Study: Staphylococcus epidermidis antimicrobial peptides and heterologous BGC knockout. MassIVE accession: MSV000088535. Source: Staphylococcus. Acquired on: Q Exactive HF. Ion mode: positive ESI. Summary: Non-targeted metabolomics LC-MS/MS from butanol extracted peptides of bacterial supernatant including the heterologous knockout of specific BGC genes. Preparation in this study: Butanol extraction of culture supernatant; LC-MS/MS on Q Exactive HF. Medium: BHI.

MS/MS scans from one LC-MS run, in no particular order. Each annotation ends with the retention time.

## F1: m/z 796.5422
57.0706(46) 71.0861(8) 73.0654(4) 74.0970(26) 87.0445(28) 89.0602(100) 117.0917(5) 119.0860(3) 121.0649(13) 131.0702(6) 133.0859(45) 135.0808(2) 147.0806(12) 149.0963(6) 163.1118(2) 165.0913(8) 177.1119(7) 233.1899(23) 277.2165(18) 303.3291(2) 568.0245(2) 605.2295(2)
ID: Ion formula C40H78NO14+; adduct and structure open. (p = 0.98). Retention time: 5.0 min.
Peak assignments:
- 277.2165 = C18H29O2+
- 233.1899 = C16H25O+
- 177.1119 = C8H17O4+
- 165.0913 = C10H13O2+
- 149.0963 = C10H13O+
- 147.0806 = C10H11O+
- 133.0859 = C6H13O3+
- 131.0702 = C6H11O3+
- 121.0649 = C8H9O+
- 117.0917 = C6H13O2+
- 89.0602 = C4H9O2+
- 87.0445 = C4H7O2+
- 73.0654 = C4H9O+
- 71.0861 = C5H11+
- 57.0706 = C4H9+

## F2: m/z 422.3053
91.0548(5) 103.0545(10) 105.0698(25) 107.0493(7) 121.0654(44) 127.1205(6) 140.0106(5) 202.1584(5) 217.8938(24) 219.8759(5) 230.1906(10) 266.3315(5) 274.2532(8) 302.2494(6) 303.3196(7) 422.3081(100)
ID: Ion formula C28H40NO2+; adduct and structure open. (p = 0.90). Retention time: 4.8 min.
Peak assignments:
- 422.3081 = C28H40NO2+ precursor
- 302.2494 = C20H32NO+
- 274.2532 = C19H32N+
- 230.1906 = C16H24N+
- 121.0654 = C8H9O+
- 107.0493 = C7H7O+
- 105.0698 = C8H9+
- 103.0545 = C8H7+
- 91.0548 = C7H7+
Structure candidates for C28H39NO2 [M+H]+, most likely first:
- 15% N-[(3-methoxyphenyl)methyl]icosa-5,8,11,14,17-pentaenamide, CCC=CCC=CCC=CCC=CCC=CCCCC(=O)NCc1cccc(OC)c1
- 85% something else

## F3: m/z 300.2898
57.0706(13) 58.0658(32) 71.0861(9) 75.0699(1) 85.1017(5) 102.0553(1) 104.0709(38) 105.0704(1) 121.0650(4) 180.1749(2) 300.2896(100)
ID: Ion formula C18H38NO2+; adduct and structure open. (p = 1.00). Retention time: 4.8 min.
Peak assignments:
- 300.2896 = C18H38NO2+ precursor
- 104.0709 = C4H10NO2+
- 85.1017 = C6H13+
- 71.0861 = C5H11+
- 58.0658 = C3H8N+
- 57.0706 = C4H9+
Structure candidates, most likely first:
- 6% laurcetium, CCCCCCCCCCCC[N+](C)(C)CC(=O)OCC as [M]+
- 4% carboxymethyl-dimethyl-tetradecylazanium, CCCCCCCCCCCCCC[N+](C)(C)CC(=O)O as [M+H]+
- 90% something else

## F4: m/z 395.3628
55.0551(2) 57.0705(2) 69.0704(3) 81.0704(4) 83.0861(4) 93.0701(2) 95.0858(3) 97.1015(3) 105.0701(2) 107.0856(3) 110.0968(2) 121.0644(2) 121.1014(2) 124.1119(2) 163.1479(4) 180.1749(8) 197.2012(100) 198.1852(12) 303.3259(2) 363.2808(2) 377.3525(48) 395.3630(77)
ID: Ion formula probably C24H47N2O2+. (p = 0.78). Retention time: 4.8 min.
Peak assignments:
- 395.3630 = C24H47N2O2+ precursor
- 377.3525 = C24H45N2O+
- 198.1852 = C12H24NO+
- 197.2012 = C12H25N2+
- 180.1749 = C12H22N+
- 163.1479 = C12H19+
- 81.0704 = C6H9+

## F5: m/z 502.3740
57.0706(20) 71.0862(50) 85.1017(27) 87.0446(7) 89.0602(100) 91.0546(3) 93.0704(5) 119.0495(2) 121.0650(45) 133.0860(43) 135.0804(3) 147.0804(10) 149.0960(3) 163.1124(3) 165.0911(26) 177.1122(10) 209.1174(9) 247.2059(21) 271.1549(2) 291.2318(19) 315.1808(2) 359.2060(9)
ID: Ion formula C27H52NO7+; adduct and structure open. (p = 1.00). Retention time: 5.2 min.
Peak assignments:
- 247.2059 = C17H27O+
- 209.1174 = C12H17O3+
- 165.0911 = C10H13O2+
- 147.0804 = C10H11O+
- 121.0650 = C8H9O+
- 93.0704 = C7H9+
- 87.0446 = C4H7O2+
- 85.1017 = C6H13+
- 71.0862 = C5H11+
- 57.0706 = C4H9+

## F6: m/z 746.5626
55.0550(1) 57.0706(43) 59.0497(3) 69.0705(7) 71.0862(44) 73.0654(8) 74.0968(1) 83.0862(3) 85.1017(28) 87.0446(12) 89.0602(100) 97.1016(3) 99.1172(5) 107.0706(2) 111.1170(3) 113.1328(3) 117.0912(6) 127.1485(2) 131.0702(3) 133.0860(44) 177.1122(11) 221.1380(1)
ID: C37H80NO13+; most likely C37H76O13 as [M+NH4]+. No structure assigned. (p = 0.98). Retention time: 5.2 min.
Peak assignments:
- 177.1122 = C8H17O4+
- 133.0860 = C6H13O3+
- 117.0912 = C6H13O2+
- 99.1172 = C7H15+
- 89.0602 = C4H9O2+
- 87.0446 = C4H7O2+
- 85.1017 = C6H13+
- 73.0654 = C4H9O+
- 71.0862 = C5H11+
- 69.0705 = C5H9+
- 57.0706 = C4H9+
Structure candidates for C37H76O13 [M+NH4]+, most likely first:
- 30% CCCCCCCCCCCCCOCCOCCOCCOCCOCCOCCOCCOCCOCCOCCOCCOCCO
- 6% CC(C)CCCCCCCCCCOCCOCCOCCOCCOCCOCCOCCOCCOCCOCCOCCOCCO
- 64% something else

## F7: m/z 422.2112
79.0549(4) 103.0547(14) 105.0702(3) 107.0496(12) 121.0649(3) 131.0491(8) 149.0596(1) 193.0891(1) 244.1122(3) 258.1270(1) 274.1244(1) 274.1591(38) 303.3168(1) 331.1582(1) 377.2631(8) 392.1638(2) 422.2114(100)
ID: Formula C29H27NO2 ([M+H]+), rings plus double bonds: 17. No structure assigned. Retention time: 4.3 min.
Peak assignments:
- 422.2114 = C29H28NO2+ precursor
- 274.1591 = C20H20N+
- 244.1122 = C18H14N+
- 131.0491 = C9H7O+
- 121.0649 = C8H9O+
- 107.0496 = C7H7O+
- 105.0702 = C8H9+
- 103.0547 = C8H7+
- 79.0549 = C6H7+

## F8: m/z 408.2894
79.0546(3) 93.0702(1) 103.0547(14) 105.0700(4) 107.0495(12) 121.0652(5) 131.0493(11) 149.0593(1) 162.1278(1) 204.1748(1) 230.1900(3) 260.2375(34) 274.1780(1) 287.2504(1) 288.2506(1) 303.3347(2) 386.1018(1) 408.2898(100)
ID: Ion formula C27H38NO2+; adduct and structure open. (p = 0.99). Retention time: 4.6 min.
Peak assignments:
- 408.2898 = C27H38NO2+ precursor
- 260.2375 = C18H30N+
- 230.1900 = C16H24N+
- 131.0493 = C9H7O+
- 121.0652 = C8H9O+
- 107.0495 = C7H7O+
- 105.0700 = C8H9+
- 103.0547 = C8H7+
- 79.0546 = C6H7+

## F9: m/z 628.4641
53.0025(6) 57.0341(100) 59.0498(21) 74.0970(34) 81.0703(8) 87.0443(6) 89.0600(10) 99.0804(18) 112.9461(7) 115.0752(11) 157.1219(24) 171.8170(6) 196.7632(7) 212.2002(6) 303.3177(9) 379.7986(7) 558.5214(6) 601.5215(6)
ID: Ion formula C31H66NO11+; adduct and structure open. (p = 0.91). Retention time: 4.8 min.
Peak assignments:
- 157.1219 = C9H17O2+
- 115.0752 = C6H11O2+
- 99.0804 = C6H11O+
- 89.0600 = C4H9O2+
- 87.0443 = C4H7O2+
- 81.0703 = C6H9+
- 59.0498 = C3H7O+
- 57.0341 = C3H5O+
- 53.0025 = C3HO+

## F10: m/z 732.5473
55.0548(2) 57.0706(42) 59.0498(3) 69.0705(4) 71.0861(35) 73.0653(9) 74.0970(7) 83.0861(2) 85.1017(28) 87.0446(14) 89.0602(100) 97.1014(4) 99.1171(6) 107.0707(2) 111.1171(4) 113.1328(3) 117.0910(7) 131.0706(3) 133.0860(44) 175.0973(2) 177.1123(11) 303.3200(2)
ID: C36H78NO13+; most likely C36H74O13 as [M+NH4]+. No structure assigned. (p = 0.91). Retention time: 5.1 min.
Peak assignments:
- 177.1123 = C8H17O4+
- 133.0860 = C6H13O3+
- 117.0910 = C6H13O2+
- 111.1171 = C8H15+
- 99.1171 = C7H15+
- 89.0602 = C4H9O2+
- 87.0446 = C4H7O2+
- 85.1017 = C6H13+
- 73.0653 = C4H9O+
- 71.0861 = C5H11+
- 57.0706 = C4H9+
Structure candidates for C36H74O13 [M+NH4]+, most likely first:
- 46% CCCCCCCCCCCCOCCOCCOCCOCCOCCOCCOCCOCCOCCOCCOCCOCCO
- 54% something else

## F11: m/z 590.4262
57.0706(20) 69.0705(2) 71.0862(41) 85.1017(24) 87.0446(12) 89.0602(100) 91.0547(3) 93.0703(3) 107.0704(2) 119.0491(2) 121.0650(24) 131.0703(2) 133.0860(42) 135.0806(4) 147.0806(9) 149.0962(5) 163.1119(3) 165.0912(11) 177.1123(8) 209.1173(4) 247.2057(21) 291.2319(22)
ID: C31H60NO9+; most likely C31H56O9 as [M+NH4]+. No structure assigned. Class: Phenol ethers. (p = 0.98). Retention time: 5.2 min.
Peak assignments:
- 291.2319 = C19H31O2+
- 247.2057 = C17H27O+
- 165.0912 = C10H13O2+
- 149.0962 = C10H13O+
- 147.0806 = C10H11O+
- 121.0650 = C8H9O+
- 87.0446 = C4H7O2+
- 85.1017 = C6H13+
- 71.0862 = C5H11+
- 57.0706 = C4H9+
Structure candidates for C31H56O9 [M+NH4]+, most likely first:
- 42% CCCCCCCCCc1ccc(OCCOCCOCCOCCOCCOCCOCCOCCO)cc1
- 7% CCCCCCC(C)(C)c1ccc(OCCOCCOCCOCCOCCOCCOCCOCCO)cc1
- 3% CCC(C)CCC(CC)c1ccc(OCCOCCOCCOCCOCCOCCOCCOCCO)cc1
- 48% something else

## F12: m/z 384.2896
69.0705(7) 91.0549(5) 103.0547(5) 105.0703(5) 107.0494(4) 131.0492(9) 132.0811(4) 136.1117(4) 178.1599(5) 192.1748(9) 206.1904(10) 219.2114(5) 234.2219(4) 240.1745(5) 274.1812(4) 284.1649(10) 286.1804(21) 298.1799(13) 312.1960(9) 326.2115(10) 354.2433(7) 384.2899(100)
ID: Ion formula C25H38NO2+; adduct and structure open. (p = 0.90). Retention time: 5.0 min.
Peak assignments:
- 384.2899 = C25H38NO2+ precursor
- 354.2433 = C23H32NO2+
- 326.2115 = C21H28NO2+
- 312.1960 = C20H26NO2+
- 286.1804 = C18H24NO2+
- 284.1649 = C18H22NO2+
- 274.1812 = C17H24NO2+
- 240.1745 = C17H22N+
- 234.2219 = C16H28N+
- 219.2114 = C16H27+
- 206.1904 = C14H24N+
- 192.1748 = C13H22N+
- 178.1599 = C12H20N+
- 136.1117 = C9H14N+
- 132.0811 = C9H10N+
- 131.0492 = C9H7O+
- 107.0494 = C7H7O+
- 105.0703 = C8H9+
- 103.0547 = C8H7+
- 91.0549 = C7H7+
- 69.0705 = C5H9+

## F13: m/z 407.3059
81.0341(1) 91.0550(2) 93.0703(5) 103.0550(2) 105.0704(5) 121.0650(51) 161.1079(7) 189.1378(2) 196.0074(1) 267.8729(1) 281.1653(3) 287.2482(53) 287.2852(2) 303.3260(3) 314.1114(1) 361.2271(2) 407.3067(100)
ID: Best formula C27H38N2O as [M+H]+; not identified further. Retention time: 4.8 min.
Peak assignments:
- 407.3067 = C27H39N2O+ precursor
- 287.2482 = C19H31N2+
- 281.1653 = C18H21N2O+
- 161.1079 = C10H13N2+
- 121.0650 = C8H9O+
- 105.0704 = C8H9+
- 93.0703 = C7H9+
- 91.0550 = C7H7+

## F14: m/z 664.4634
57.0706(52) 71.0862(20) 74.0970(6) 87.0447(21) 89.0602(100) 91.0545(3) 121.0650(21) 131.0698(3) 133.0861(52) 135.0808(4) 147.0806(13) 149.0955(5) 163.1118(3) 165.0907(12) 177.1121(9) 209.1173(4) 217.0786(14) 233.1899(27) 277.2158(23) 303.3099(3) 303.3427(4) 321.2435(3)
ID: C34H66NO11+; most likely C34H62O11 as [M+NH4]+. No structure assigned. (p = 0.97). Retention time: 5.1 min.
Peak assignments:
- 233.1899 = C16H25O+
- 177.1121 = C8H17O4+
- 165.0907 = C10H13O2+
- 149.0955 = C10H13O+
- 147.0806 = C10H11O+
- 135.0808 = C9H11O+
- 133.0861 = C6H13O3+
- 121.0650 = C8H9O+
- 89.0602 = C4H9O2+
- 87.0447 = C4H7O2+
- 71.0862 = C5H11+
- 57.0706 = C4H9+
Structure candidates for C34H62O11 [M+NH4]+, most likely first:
- 48% Oxtoxynol-10, CC(C)(C)CC(C)(C)c1ccc(OCCOCCOCCOCCOCCOCCOCCOCCOCCOCCO)cc1
- 10% CCCCCCCCc1ccc(OCCOCCOCCOCCOCCOCCOCCOCCOCCOCCO)cc1
- 42% something else

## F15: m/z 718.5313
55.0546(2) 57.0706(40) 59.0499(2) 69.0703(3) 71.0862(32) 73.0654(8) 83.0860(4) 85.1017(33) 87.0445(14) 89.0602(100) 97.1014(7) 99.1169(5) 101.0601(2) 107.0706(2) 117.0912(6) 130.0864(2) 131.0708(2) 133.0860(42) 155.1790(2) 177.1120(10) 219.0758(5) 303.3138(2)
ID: C35H76NO13+; most likely C35H72O13 as [M+NH4]+. No structure assigned. (p = 0.99). Retention time: 5.0 min.
Peak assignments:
- 177.1120 = C8H17O4+
- 133.0860 = C6H13O3+
- 117.0912 = C6H13O2+
- 99.1169 = C7H15+
- 97.1014 = C7H13+
- 89.0602 = C4H9O2+
- 87.0445 = C4H7O2+
- 85.1017 = C6H13+
- 83.0860 = C6H11+
- 73.0654 = C4H9O+
- 71.0862 = C5H11+
- 57.0706 = C4H9+
Structure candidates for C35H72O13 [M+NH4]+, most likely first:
- 48% CCCCCCCCCCCOCCOCCOCCOCCOCCOCCOCCOCCOCCOCCOCCOCCO
- 52% something else

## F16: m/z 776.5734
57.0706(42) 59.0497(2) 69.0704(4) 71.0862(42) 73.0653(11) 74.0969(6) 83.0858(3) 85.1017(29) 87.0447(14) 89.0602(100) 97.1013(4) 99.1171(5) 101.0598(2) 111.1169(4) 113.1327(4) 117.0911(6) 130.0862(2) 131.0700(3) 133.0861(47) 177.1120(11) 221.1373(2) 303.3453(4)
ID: C38H82NO14+; most likely C38H78O14 as [M+NH4]+. No structure assigned. Class: Organooxygen compounds. (p = 0.93). Retention time: 5.1 min.
Peak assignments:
- 177.1120 = C8H17O4+
- 133.0861 = C6H13O3+
- 117.0911 = C6H13O2+
- 113.1327 = C8H17+
- 99.1171 = C7H15+
- 97.1013 = C7H13+
- 89.0602 = C4H9O2+
- 87.0447 = C4H7O2+
- 85.1017 = C6H13+
- 73.0653 = C4H9O+
- 71.0862 = C5H11+
- 69.0704 = C5H9+
- 57.0706 = C4H9+
Structure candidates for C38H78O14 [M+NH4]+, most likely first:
- 47% CCCCCCCCCCCCOCCOCCOCCOCCOCCOCCOCCOCCOCCOCCOCCOCCOCCO
- 53% something else

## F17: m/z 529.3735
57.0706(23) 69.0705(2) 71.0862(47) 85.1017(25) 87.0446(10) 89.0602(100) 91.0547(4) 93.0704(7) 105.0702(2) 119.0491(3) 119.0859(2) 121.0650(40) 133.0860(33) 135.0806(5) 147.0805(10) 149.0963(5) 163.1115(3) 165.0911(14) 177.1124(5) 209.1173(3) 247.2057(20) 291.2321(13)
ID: C29H53O8+; most likely C29H52O8 as [M+H]+. No structure assigned. Class: Phenol ethers. (p = 0.98). Retention time: 5.2 min.
Peak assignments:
- 291.2321 = C19H31O2+
- 247.2057 = C17H27O+
- 165.0911 = C10H13O2+
- 149.0963 = C10H13O+
- 147.0805 = C10H11O+
- 135.0806 = C9H11O+
- 121.0650 = C8H9O+
- 93.0704 = C7H9+
- 91.0547 = C7H7+
- 87.0446 = C4H7O2+
- 85.1017 = C6H13+
- 71.0862 = C5H11+
- 57.0706 = C4H9+
Structure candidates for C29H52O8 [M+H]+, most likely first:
- 43% CCCCCCCCCc1ccc(OCCOCCOCCOCCOCCOCCOCCO)cc1
- 5% CCCCCCC(C)(C)c1ccc(OCCOCCOCCOCCOCCOCCOCCO)cc1
- 3% CCCCCCCCCc1ccccc1OCCOCCOCCOCCOCCOCCOCCO
- 49% something else

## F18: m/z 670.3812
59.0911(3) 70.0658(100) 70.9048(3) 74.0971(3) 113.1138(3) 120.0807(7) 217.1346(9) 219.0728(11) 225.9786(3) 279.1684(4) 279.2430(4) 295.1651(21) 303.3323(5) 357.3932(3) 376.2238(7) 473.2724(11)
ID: C35H52N5O8+; most likely C35H51N5O8 as [M+H]+. No structure assigned. (p = 0.97). Retention time: 4.4 min.
Peak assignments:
- 376.2238 = C20H30N3O4+
- 219.0728 = C6H11N4O5+
- 217.1346 = C13H17N2O+
- 120.0807 = C8H10N+
- 70.0658 = C4H8N+

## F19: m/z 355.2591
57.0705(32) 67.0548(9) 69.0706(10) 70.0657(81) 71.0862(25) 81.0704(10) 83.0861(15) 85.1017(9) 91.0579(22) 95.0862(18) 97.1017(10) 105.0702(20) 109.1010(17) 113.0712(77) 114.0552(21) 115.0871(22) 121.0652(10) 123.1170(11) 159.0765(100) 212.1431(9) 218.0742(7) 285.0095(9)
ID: Ion formula C19H35N2O4+; adduct and structure open. (p = 1.00). Retention time: 4.6 min.
Peak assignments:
- 159.0765 = C6H11N2O3+
- 123.1170 = C9H15+
- 121.0652 = C8H9O+
- 115.0871 = C5H11N2O+
- 114.0552 = C5H8NO2+
- 113.0712 = C5H9N2O+
- 109.1010 = C8H13+
- 105.0702 = C8H9+
- 97.1017 = C7H13+
- 95.0862 = C7H11+
- 85.1017 = C6H13+
- 83.0861 = C6H11+
- 81.0704 = C6H9+
- 71.0862 = C5H11+
- 70.0657 = C4H8N+
- 69.0706 = C5H9+
- 67.0548 = C5H7+
- 57.0705 = C4H9+

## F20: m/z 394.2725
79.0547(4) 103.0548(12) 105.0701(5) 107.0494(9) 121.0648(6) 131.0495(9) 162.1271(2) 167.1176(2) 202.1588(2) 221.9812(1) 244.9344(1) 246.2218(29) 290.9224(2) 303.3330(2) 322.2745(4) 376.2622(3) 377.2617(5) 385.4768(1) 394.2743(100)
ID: Ion formula C26H36NO2+; adduct and structure open. (p = 0.99). Retention time: 4.4 min.
Peak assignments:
- 394.2743 = C26H36NO2+ precursor
- 246.2218 = C17H28N+
- 202.1588 = C14H20N+
- 131.0495 = C9H7O+
- 121.0648 = C8H9O+
- 107.0494 = C7H7O+
- 105.0701 = C8H9+
- 103.0548 = C8H7+
- 79.0547 = C6H7+

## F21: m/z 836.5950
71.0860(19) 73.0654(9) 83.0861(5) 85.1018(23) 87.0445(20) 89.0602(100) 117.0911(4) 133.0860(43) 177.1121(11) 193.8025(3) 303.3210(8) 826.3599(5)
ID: C40H86NO16+; most likely C40H82O16 as [M+NH4]+. No structure assigned. Class: Organooxygen compounds. (p = 0.91). Retention time: 4.9 min.
Peak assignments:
- 177.1121 = C8H17O4+
- 133.0860 = C6H13O3+
- 89.0602 = C4H9O2+
- 87.0445 = C4H7O2+
- 85.1018 = C6H13+
- 83.0861 = C6H11+
- 73.0654 = C4H9O+
- 71.0860 = C5H11+
Structure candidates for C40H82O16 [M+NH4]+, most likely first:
- 48% CCCCCCCCCCOCCOCCOCCOCCOCCOCCOCCOCCOCCOCCOCCOCCOCCOCCOCCO
- 52% something else

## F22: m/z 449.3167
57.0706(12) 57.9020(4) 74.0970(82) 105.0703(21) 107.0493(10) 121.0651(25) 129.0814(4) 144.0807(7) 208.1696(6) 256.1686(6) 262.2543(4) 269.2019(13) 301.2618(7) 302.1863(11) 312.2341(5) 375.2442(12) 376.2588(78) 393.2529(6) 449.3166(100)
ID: Ion formula C29H41N2O2+; adduct and structure open. Another ion of the same compound would help confirm this. (p = 0.92). Retention time: 4.7 min.
Peak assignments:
- 449.3166 = C29H41N2O2+ precursor
- 375.2442 = C25H31N2O+
- 269.2019 = C18H25N2+
- 262.2543 = C18H32N+
- 208.1696 = C13H22NO+
- 144.0807 = C10H10N+
- 121.0651 = C8H9O+
- 107.0493 = C7H7O+
- 105.0703 = C8H9+
- 74.0970 = C4H12N+
- 57.0706 = C4H9+

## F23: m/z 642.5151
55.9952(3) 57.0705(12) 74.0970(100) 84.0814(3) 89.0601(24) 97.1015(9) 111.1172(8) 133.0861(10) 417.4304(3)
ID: Ion formula C33H72NO10+; adduct and structure open. Class: Organooxygen compounds. (p = 0.99). Retention time: 5.1 min.
Peak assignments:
- 133.0861 = C6H13O3+
- 111.1172 = C8H15+
- 97.1015 = C7H13+
- 89.0601 = C4H9O2+
- 57.0705 = C4H9+

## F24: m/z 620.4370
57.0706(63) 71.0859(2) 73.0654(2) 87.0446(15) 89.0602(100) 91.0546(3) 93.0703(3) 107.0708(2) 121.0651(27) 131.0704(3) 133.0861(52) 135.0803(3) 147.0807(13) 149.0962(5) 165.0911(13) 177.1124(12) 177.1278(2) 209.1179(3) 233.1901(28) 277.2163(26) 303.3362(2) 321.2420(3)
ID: C32H62NO10+; most likely C32H58O10 as [M+NH4]+. No structure assigned. (p = 0.98). Retention time: 5.0 min.
Peak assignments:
- 277.2163 = C18H29O2+
- 233.1901 = C16H25O+
- 177.1124 = C8H17O4+
- 165.0911 = C10H13O2+
- 149.0962 = C10H13O+
- 147.0807 = C10H11O+
- 133.0861 = C6H13O3+
- 121.0651 = C8H9O+
- 89.0602 = C4H9O2+
- 87.0446 = C4H7O2+
- 57.0706 = C4H9+
Structure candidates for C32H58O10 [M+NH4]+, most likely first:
- 48% Igepal CA, CC(C)(C)CC(C)(C)c1ccc(OCCOCCOCCOCCOCCOCCOCCOCCOCCO)cc1
- 10% CCCCCCCCc1ccc(OCCOCCOCCOCCOCCOCCOCCOCCOCCO)cc1
- 42% something else
